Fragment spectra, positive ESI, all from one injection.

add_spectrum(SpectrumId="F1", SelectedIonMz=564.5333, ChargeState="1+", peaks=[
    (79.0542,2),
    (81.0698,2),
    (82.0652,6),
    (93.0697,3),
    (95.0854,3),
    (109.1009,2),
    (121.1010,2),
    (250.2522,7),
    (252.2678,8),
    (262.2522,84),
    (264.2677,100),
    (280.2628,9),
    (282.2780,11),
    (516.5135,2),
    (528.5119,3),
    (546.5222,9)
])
Lipid: Cer 36:2;O2 (C36H69NO3, [M+H]+). Sum composition; the individual chains are not resolved. Eluted at 8.6 min.
Fragment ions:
  546.5222: C36H68NO2+ loss of H2O
  282.2780: C18H36NO+
  280.2628: C18H34NO+
  264.2677: C18H34N+
  262.2522: C18H32N+
  252.2678: C17H34N+
  250.2522: C17H32N+
  82.0652: C5H8N+

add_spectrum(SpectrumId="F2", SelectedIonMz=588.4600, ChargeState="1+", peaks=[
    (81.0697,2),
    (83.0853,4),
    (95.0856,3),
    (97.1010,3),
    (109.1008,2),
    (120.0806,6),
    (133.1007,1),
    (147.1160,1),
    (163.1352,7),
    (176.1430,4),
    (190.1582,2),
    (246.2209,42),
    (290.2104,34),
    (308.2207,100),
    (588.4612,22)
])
Best ion formula, uncertain: C36H62NO5+. (p = 0.59). Eluted at 7.2 min.
Fragment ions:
  588.4612: C36H62NO5+ precursor
  308.2207: C18H30NO3+
  290.2104: C18H28NO2+
  246.2209: C17H28N+
  176.1430: C12H18N+
  120.0806: C8H10N+

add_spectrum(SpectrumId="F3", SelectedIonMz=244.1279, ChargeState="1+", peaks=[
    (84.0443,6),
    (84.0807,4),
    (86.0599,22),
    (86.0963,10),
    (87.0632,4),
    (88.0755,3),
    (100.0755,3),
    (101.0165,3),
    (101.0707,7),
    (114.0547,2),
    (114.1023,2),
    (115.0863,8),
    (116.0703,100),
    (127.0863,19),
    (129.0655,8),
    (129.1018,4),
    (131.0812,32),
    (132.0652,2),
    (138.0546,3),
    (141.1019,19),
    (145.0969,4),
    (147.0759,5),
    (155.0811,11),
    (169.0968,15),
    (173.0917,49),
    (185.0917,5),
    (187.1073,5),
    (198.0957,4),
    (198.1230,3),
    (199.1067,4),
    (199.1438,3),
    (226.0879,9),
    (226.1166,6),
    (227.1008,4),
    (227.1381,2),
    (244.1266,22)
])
Composition C10H18N3O4+; not identified further. (p = 1.00). Eluted at 0.4 min.
Fragment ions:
  244.1266: C10H18N3O4+ precursor
  199.1067: C9H15N2O3+ loss of CH3NO
  187.1073: C8H15N2O3+ loss of C2H3NO
  185.0917: C8H13N2O3+ loss of C2H5NO
  173.0917: C7H13N2O3+ loss of C3H5NO
  169.0968: C8H13N2O2+ loss of C2H5NO2
  155.0811: C7H11N2O2+ loss of C3H7NO2
  147.0759: C5H11N2O3+ loss of C5H7NO
  145.0969: C6H13N2O2+ loss of C4H5NO2
  141.1019: C7H13N2O+
  131.0812: C5H11N2O2+
  129.0655: C5H9N2O2+
  127.0863: C6H11N2O+
  116.0703: C5H10NO2+
  115.0863: C5H11N2O+
  101.0707: C4H9N2O+
  86.0963: C5H12N+
  86.0599: C4H8NO+
  84.0443: C4H6NO+

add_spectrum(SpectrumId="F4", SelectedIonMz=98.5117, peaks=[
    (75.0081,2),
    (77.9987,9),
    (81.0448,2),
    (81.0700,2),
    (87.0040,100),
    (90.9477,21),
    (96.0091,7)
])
Unknown. Eluted at 3.2 min.

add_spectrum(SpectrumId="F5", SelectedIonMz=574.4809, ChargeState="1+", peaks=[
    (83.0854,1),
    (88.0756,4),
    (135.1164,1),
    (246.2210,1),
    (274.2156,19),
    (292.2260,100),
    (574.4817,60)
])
Best ion formula, uncertain: C36H64NO4+. (p = 0.78). Eluted at 6.6 min.
Fragment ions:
  574.4817: C36H64NO4+ precursor
  292.2260: C18H30NO2+
  274.2156: C18H28NO+
  88.0756: C4H10NO+

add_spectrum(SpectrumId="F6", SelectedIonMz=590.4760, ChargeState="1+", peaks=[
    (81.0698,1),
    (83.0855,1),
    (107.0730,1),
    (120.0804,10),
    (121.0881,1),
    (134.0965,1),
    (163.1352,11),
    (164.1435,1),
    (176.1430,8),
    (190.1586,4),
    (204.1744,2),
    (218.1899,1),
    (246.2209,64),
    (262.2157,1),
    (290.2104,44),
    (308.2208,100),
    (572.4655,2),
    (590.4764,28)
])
Composition C36H64NO5+; not identified further. (p = 0.93). Eluted at 7.5 min.
Fragment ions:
  590.4764: C36H64NO5+ precursor
  308.2208: C18H30NO3+
  290.2104: C18H28NO2+
  246.2209: C17H28N+
  176.1430: C12H18N+
  163.1352: C11H17N+•
  120.0804: C8H10N+

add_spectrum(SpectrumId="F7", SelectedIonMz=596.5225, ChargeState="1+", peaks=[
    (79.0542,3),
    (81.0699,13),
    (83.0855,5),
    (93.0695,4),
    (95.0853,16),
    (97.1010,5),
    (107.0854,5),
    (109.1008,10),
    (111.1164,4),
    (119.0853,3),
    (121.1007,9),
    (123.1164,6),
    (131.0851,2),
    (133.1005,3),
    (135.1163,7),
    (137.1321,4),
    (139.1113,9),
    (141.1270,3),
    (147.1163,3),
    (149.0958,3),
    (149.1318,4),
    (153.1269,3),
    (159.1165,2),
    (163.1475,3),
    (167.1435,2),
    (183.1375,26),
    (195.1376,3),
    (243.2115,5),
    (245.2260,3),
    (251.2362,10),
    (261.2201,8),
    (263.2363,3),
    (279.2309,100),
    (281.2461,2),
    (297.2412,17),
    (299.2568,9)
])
Likely formula C36H66O5 ([M+NH4]+, ion C36H70NO5+). (p = 0.78). Eluted at 8.0 min.
Fragment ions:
  299.2568: C18H35O3+
  297.2412: C18H33O3+
  279.2309: C18H31O2+
  261.2201: C18H29O+
  251.2362: C17H31O+
  183.1375: C11H19O2+
  139.1113: C9H15O+
  135.1163: C10H15+
  123.1164: C9H15+
  121.1007: C9H13+
  109.1008: C8H13+
  107.0854: C8H11+
  97.1010: C7H13+
  95.0853: C7H11+
  93.0695: C7H9+
  83.0855: C6H11+
  81.0699: C6H9+

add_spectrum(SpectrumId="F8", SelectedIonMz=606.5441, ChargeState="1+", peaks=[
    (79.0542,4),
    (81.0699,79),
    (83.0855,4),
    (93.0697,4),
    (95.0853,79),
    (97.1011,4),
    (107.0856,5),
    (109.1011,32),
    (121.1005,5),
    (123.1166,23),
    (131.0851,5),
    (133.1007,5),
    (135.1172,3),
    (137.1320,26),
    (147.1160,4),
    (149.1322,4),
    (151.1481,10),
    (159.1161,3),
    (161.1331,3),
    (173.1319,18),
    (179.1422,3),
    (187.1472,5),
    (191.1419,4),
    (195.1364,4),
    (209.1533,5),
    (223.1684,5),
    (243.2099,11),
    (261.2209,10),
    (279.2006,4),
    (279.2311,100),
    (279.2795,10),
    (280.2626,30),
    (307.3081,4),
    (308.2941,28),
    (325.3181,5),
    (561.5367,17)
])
Composition C38H72NO4+; not identified further. (p = 1.00). Eluted at 8.5 min.
Fragment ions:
  308.2941: C20H38NO+
  280.2626: C18H34NO+
  279.2311: C18H31O2+
  261.2209: C18H29O+
  243.2099: C18H27+
  223.1684: C14H23O2+
  209.1533: C13H21O2+
  191.1419: C13H19O+
  187.1472: C14H19+
  173.1319: C13H17+
  151.1481: C11H19+
  149.1322: C11H17+
  137.1320: C10H17+
  133.1007: C10H13+
  131.0851: C10H11+
  123.1166: C9H15+
  121.1005: C9H13+
  109.1011: C8H13+
  107.0856: C8H11+
  97.1011: C7H13+
  95.0853: C7H11+
  83.0855: C6H11+
  81.0699: C6H9+
  79.0542: C6H7+

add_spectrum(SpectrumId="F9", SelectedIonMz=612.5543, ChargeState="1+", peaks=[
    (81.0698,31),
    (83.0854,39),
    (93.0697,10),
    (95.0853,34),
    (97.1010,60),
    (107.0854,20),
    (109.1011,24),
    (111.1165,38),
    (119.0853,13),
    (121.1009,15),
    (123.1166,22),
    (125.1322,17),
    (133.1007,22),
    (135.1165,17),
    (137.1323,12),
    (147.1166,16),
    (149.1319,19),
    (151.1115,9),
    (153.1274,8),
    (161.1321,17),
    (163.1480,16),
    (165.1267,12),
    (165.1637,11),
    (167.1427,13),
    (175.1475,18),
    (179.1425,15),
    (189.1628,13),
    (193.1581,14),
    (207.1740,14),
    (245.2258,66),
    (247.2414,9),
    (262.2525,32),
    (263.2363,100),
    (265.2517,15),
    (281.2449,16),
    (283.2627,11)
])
Composition C37H74NO5+; not identified further. (p = 0.98). Eluted at 7.9 min.
Fragment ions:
  283.2627: C18H35O2+
  265.2517: C18H33O+
  263.2363: C18H31O+
  262.2525: C18H32N+
  247.2414: C18H31+
  245.2258: C18H29+
  207.1740: C14H23O+
  193.1581: C13H21O+
  189.1628: C14H21+
  179.1425: C12H19O+
  175.1475: C13H19+
  167.1427: C11H19O+
  165.1637: C12H21+
  165.1267: C11H17O+
  163.1480: C12H19+
  161.1321: C12H17+
  153.1274: C10H17O+
  151.1115: C10H15O+
  149.1319: C11H17+
  147.1166: C11H15+
  137.1323: C10H17+
  135.1165: C10H15+
  133.1007: C10H13+
  125.1322: C9H17+
  123.1166: C9H15+
  121.1009: C9H13+
  119.0853: C9H11+
  111.1165: C8H15+
  109.1011: C8H13+
  107.0854: C8H11+
  97.1010: C7H13+
  95.0853: C7H11+
  93.0697: C7H9+
  83.0854: C6H11+
  81.0698: C6H9+

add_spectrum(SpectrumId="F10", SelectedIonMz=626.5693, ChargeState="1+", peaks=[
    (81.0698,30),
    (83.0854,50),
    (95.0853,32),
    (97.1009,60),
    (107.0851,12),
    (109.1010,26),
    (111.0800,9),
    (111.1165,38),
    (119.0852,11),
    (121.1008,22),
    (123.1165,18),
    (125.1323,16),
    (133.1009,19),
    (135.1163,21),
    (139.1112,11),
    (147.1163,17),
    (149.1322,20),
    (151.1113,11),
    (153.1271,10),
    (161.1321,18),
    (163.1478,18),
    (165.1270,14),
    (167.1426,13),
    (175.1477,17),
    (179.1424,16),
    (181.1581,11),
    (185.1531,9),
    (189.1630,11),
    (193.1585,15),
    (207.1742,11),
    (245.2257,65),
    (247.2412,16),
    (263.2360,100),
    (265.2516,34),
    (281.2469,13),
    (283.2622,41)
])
Likely formula C38H72O5 ([M+NH4]+, ion C38H76NO5+). (p = 0.89). Eluted at 7.9 min.
Fragment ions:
  283.2622: C18H35O2+
  281.2469: C18H33O2+
  265.2516: C18H33O+
  263.2360: C18H31O+
  247.2412: C18H31+
  245.2257: C18H29+
  207.1742: C14H23O+
  193.1585: C13H21O+
  189.1630: C14H21+
  185.1531: C11H21O2+
  181.1581: C12H21O+
  179.1424: C12H19O+
  175.1477: C13H19+
  167.1426: C11H19O+
  165.1270: C11H17O+
  163.1478: C12H19+
  161.1321: C12H17+
  153.1271: C10H17O+
  151.1113: C10H15O+
  149.1322: C11H17+
  147.1163: C11H15+
  139.1112: C9H15O+
  135.1163: C10H15+
  133.1009: C10H13+
  125.1323: C9H17+
  123.1165: C9H15+
  121.1008: C9H13+
  119.0852: C9H11+
  111.1165: C8H15+
  111.0800: C7H11O+
  109.1010: C8H13+
  107.0851: C8H11+
  97.1009: C7H13+
  95.0853: C7H11+
  83.0854: C6H11+
  81.0698: C6H9+

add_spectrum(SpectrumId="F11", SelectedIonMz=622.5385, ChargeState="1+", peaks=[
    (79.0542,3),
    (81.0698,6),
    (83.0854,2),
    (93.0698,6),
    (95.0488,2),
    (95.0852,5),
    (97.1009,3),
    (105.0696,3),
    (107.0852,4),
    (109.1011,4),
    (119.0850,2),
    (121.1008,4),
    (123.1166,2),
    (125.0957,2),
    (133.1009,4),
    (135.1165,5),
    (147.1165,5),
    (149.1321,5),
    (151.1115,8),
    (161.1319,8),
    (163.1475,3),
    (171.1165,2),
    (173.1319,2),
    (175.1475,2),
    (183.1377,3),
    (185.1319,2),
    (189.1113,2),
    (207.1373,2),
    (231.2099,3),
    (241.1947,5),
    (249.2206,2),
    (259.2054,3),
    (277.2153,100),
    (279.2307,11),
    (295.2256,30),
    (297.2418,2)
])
Best ion formula, uncertain: C38H72NO5+. Another ion of the same compound would help confirm this. (p = 0.65). Eluted at 7.8 min.
Fragment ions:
  295.2256: C18H31O3+
  279.2307: C18H31O2+
  277.2153: C18H29O2+
  241.1947: C18H25+
  161.1319: C12H17+
  151.1115: C10H15O+
  149.1321: C11H17+
  147.1165: C11H15+
  135.1165: C10H15+
  133.1009: C10H13+
  121.1008: C9H13+
  95.0852: C7H11+
  93.0698: C7H9+
  81.0698: C6H9+

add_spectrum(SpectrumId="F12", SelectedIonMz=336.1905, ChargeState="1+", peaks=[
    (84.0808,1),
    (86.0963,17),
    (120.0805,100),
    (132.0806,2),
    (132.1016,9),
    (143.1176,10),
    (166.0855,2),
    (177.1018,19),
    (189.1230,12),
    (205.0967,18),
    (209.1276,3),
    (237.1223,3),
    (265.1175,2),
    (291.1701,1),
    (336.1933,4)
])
Likely formula C17H25N3O4 ([M+H]+, ion C17H26N3O4+). (p = 0.98). Eluted at 2.3 min.
Fragment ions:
  336.1933: C17H26N3O4+ precursor
  205.0967: C11H13N2O2+
  189.1230: C8H17N2O3+
  177.1018: C10H13N2O+
  143.1176: C7H15N2O+
  132.1016: C6H14NO2+
  120.0805: C8H10N+
  86.0963: C5H12N+
Chance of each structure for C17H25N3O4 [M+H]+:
  Gly-Phe-Leu, CC(C)CC(NC(=O)C(Cc1ccccc1)NC(=O)CN)C(=O)O, p=0.20
  Gly-Phe-Ile, CCC(C)C(NC(=O)C(Cc1ccccc1)NC(=O)CN)C(=O)O, p=0.06
  Phe-Gly-Leu, CC(C)CC(NC(=O)CNC(=O)C(N)Cc1ccccc1)C(=O)O, p=0.03
  other, p=0.71

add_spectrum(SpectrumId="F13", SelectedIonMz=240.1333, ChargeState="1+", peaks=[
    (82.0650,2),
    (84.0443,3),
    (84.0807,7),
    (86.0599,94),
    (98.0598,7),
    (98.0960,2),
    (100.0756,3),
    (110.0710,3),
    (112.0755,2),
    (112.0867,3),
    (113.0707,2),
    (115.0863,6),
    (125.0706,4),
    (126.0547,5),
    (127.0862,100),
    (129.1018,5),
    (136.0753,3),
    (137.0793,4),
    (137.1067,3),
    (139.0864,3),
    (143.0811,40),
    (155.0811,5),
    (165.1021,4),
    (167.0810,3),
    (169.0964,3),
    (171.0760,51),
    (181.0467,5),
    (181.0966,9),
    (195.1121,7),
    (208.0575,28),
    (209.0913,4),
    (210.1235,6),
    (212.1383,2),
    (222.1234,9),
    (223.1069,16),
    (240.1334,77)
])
Composition C11H18N3O3+; not identified further. Class: Carboxylic acids and derivatives. (p = 0.97). Eluted at 0.4 min.
Fragment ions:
  240.1334: C11H18N3O3+ precursor
  223.1069: C11H15N2O3+ loss of NH3
  222.1234: C11H16N3O2+ loss of H2O
  210.1235: C10H16N3O2+ loss of CH2O
  195.1121: C10H15N2O2+ loss of CH3NO
  181.0966: C9H13N2O2+ loss of C2H5NO
  171.0760: C7H11N2O3+ loss of C4H7N
  155.0811: C7H11N2O2+ loss of C4H7NO
  143.0811: C6H11N2O2+ loss of C5H7NO
  129.1018: C6H13N2O+
  127.0862: C6H11N2O+
  126.0547: C6H8NO2+
  125.0706: C6H9N2O+
  115.0863: C5H11N2O+
  98.0598: C5H8NO+
  86.0599: C4H8NO+
  84.0807: C5H10N+

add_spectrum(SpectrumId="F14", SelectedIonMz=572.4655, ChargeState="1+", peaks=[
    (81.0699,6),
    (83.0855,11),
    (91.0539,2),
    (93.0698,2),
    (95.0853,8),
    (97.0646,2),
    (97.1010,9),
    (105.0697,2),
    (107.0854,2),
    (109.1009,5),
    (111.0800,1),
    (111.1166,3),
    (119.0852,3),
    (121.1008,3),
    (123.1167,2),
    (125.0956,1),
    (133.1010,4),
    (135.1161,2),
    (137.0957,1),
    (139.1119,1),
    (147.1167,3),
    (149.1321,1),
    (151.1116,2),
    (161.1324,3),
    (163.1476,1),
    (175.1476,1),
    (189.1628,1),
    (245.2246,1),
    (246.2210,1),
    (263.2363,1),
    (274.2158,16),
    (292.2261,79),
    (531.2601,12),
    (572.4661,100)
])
Formula only (level 4): ion C36H62NO4+; adduct uncertain. Eluted at 6.2 min.
Fragment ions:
  572.4661: C36H62NO4+ precursor
  292.2261: C18H30NO2+
  274.2158: C18H28NO+
  133.1010: C10H13+
  109.1009: C8H13+
  97.1010: C7H13+
  95.0853: C7H11+
  83.0855: C6H11+
  81.0699: C6H9+

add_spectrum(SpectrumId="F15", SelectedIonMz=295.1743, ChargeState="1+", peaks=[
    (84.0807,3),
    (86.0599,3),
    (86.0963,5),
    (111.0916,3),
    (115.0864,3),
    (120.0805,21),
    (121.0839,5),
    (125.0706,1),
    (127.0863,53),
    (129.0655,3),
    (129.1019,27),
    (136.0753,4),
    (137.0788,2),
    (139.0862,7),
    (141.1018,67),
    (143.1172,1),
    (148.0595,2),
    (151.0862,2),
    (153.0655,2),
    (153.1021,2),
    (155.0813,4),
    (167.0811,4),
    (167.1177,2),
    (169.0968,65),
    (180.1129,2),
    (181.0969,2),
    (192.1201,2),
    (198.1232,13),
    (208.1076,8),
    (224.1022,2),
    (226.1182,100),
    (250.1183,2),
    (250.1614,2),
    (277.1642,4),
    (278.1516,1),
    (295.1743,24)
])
Formula only (level 4): C14H22N4O3, [M+H]+. Eluted at 0.5 min.
Fragment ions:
  295.1743: C14H23N4O3+ precursor
  277.1642: C14H21N4O2+ loss of H2O
  226.1182: C10H16N3O3+ loss of C4H7N
  208.1076: C10H14N3O2+ loss of C4H9NO
  198.1232: C9H16N3O2+ loss of C5H7NO
  169.0968: C8H13N2O2+
  141.1018: C7H13N2O+
  139.0862: C7H11N2O+
  136.0753: C8H10NO+
  129.1019: C6H13N2O+
  127.0863: C6H11N2O+
  120.0805: C8H10N+
  86.0963: C5H12N+

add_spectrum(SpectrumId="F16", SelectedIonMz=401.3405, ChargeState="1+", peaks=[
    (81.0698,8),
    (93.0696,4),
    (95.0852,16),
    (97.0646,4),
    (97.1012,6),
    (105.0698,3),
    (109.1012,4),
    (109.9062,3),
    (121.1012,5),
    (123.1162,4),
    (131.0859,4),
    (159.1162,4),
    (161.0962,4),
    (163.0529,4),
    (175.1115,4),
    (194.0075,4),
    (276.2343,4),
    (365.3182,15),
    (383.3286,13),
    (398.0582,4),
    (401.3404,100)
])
Composition C27H45O2+; not identified further. (p = 1.00). Eluted at 7.2 min.
Fragment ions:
  401.3404: C27H45O2+ precursor
  383.3286: C27H43O+ loss of H2O
  365.3182: C27H41+ loss of 2 H2O
  175.1115: C12H15O+
  161.0962: C11H13O+
  159.1162: C12H15+
  131.0859: C10H11+
  123.1162: C9H15+
  121.1012: C9H13+
  109.1012: C8H13+
  105.0698: C8H9+
  97.1012: C7H13+
  97.0646: C6H9O+
  95.0852: C7H11+
  93.0696: C7H9+
  81.0698: C6H9+

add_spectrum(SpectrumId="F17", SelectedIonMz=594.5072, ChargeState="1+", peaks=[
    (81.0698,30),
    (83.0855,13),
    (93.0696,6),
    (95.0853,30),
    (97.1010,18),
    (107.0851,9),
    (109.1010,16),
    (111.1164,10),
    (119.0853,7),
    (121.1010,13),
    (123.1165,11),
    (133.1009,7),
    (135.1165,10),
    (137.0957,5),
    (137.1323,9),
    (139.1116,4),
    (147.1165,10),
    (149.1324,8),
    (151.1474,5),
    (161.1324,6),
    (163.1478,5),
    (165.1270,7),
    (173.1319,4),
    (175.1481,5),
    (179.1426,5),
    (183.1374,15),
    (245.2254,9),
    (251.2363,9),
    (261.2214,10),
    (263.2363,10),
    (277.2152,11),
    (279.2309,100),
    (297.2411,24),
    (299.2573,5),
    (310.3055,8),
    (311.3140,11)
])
Likely formula C36H64O5 ([M+NH4]+, ion C36H68NO5+). (p = 0.96). Eluted at 7.7 min.
Fragment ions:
  299.2573: C18H35O3+
  297.2411: C18H33O3+
  279.2309: C18H31O2+
  277.2152: C18H29O2+
  263.2363: C18H31O+
  261.2214: C18H29O+
  251.2363: C17H31O+
  245.2254: C18H29+
  183.1374: C11H19O2+
  179.1426: C12H19O+
  175.1481: C13H19+
  173.1319: C13H17+
  165.1270: C11H17O+
  163.1478: C12H19+
  161.1324: C12H17+
  151.1474: C11H19+
  149.1324: C11H17+
  147.1165: C11H15+
  139.1116: C9H15O+
  137.1323: C10H17+
  137.0957: C9H13O+
  135.1165: C10H15+
  133.1009: C10H13+
  123.1165: C9H15+
  121.1010: C9H13+
  119.0853: C9H11+
  111.1164: C8H15+
  109.1010: C8H13+
  107.0851: C8H11+
  97.1010: C7H13+
  95.0853: C7H11+
  93.0696: C7H9+
  83.0855: C6H11+
  81.0698: C6H9+

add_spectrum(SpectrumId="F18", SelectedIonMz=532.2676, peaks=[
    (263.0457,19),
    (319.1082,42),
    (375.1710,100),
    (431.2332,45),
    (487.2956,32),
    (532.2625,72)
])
Not annotated. Eluted at 6.1 min.

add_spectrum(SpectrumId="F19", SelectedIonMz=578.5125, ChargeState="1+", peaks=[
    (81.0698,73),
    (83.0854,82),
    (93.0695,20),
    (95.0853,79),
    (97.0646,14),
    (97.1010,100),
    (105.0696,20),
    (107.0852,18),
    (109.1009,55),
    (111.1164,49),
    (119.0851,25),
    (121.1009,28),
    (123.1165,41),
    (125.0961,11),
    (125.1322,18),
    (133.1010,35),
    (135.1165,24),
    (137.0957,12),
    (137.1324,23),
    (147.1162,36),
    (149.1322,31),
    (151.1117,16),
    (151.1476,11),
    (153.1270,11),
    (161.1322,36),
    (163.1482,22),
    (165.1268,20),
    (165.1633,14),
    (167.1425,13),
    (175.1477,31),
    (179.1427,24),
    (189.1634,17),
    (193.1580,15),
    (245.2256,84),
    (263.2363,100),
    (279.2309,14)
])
Best ion formula, uncertain: C36H68NO4+. (p = 0.59). Eluted at 8.4 min.
Fragment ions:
  279.2309: C18H31O2+
  263.2363: C18H31O+
  245.2256: C18H29+
  193.1580: C13H21O+
  189.1634: C14H21+
  179.1427: C12H19O+
  175.1477: C13H19+
  167.1425: C11H19O+
  165.1633: C12H21+
  165.1268: C11H17O+
  163.1482: C12H19+
  161.1322: C12H17+
  153.1270: C10H17O+
  151.1476: C11H19+
  151.1117: C10H15O+
  149.1322: C11H17+
  147.1162: C11H15+
  137.1324: C10H17+
  137.0957: C9H13O+
  135.1165: C10H15+
  133.1010: C10H13+
  125.1322: C9H17+
  125.0961: C8H13O+
  123.1165: C9H15+
  121.1009: C9H13+
  119.0851: C9H11+
  111.1164: C8H15+
  109.1009: C8H13+
  107.0852: C8H11+
  105.0696: C8H9+
  97.1010: C7H13+
  97.0646: C6H9O+
  95.0853: C7H11+
  93.0695: C7H9+
  83.0854: C6H11+
  81.0698: C6H9+
Chance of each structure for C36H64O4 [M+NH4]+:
  12-[(9Z,12Z)-octadeca-9,12-dienoyl]oxyoctadec-9-enoic acid, CCCCCC=CCC=CCCCCCCCC(=O)OC(CC=CCCCCCCCC(=O)O)CCCCCC, p=0.11
  CCCCCC=CCC=CCCCCCCCC(=O)OC(=O)CCCCCCCC=CCC(O)CCCCCC, p=0.06
  FAHFA 36:3, CCCCCC=CCC=CCCCCCCCC(=O)OC(C=CCCCCCCCC)CCCCCCC(=O)O, p=0.03
  other, p=0.80

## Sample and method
Source: Homo sapiens
MS platform: Q Exactive
Extract: methanol-water (1:1)
Clinical group: no disease reported
Method: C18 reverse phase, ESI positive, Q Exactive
Material: tooth powder
Data set: phase2 1000 teeth
Keywords: Teeth, Stains
